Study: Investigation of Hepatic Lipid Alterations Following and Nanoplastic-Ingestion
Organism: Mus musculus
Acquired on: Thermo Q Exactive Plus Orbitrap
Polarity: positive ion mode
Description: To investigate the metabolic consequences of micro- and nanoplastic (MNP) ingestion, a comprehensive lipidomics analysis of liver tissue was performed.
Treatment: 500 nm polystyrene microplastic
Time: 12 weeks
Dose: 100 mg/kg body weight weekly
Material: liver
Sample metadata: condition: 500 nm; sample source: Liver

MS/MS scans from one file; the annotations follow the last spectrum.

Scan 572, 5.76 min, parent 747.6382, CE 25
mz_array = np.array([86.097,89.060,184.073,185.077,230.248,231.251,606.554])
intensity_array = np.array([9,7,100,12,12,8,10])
annotation = ["C5H12N+","","","","","",""]
Scan 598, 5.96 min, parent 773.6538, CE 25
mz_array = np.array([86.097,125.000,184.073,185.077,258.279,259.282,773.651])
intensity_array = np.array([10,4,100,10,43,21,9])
annotation = ["C5H12N+","","","","","","C44H90N2O6P+ (precursor)"]
Scan 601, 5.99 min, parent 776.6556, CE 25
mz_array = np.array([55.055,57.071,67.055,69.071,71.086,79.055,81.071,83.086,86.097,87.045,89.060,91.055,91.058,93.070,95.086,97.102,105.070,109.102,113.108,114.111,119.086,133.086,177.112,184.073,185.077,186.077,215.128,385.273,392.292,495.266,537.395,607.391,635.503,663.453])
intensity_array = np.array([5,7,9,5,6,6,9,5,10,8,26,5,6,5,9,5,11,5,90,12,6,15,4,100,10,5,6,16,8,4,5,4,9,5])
annotation = ["C4H7+","C4H9+","C5H7+","C5H9+","C5H11+","C6H7+","C6H9+","C6H11+","C5H12N+","C4H7O2+","","C7H7+","","C7H9+","C7H11+","C7H13+","C8H9+","C8H13+","","","C9H11+","","","","","","","C18H42O6P+","","","C28H58O7P+","","",""]
Scan 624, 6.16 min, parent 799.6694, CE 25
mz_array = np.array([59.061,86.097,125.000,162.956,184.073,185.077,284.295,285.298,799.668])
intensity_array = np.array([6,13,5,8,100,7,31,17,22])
annotation = ["C2H7N2+","C5H12N+","","C2N2O5P+","","","","","C46H92N2O6P+ (precursor)"]
Scan 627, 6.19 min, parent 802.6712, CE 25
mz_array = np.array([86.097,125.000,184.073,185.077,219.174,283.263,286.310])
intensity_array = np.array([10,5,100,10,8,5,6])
annotation = ["C5H12N+","C2H6O4P+","","","","",""]
Scan 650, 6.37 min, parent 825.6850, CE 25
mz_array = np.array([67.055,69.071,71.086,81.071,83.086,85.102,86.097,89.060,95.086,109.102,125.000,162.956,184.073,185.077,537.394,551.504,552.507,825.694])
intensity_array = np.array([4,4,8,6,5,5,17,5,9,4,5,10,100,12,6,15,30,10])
annotation = ["C5H7+","C5H9+","C5H11+","C6H9+","C6H11+","C6H13+","C5H12N+","","C7H11+","C8H13+","","C2N2O5P+","","","","","","C48H94N2O6P+ (precursor)"]

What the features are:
572 (747.6382): SM 37:0;O2, C42H87N2O6P, [M+H]+; sphingomyelin by its class-specific fragments.
598 (773.6538): SM 39:1;O2, C44H89N2O6P, [M+H]+; sphingomyelin by its class-specific fragments.
601 (776.6556): ether phosphatidylcholine; PC O-36:0; C44H90NO7P; [M+H]+.
624 (799.6694): [M+H]+ of SM 41:2;O2, C46H91N2O6P (rule-based lipid annotation).
627 (802.6712): ether phosphatidylcholine; PC O-38:1; C46H92NO7P; [M+H]+.
650 (825.6850): Level 4: C48H94N2O6P+.
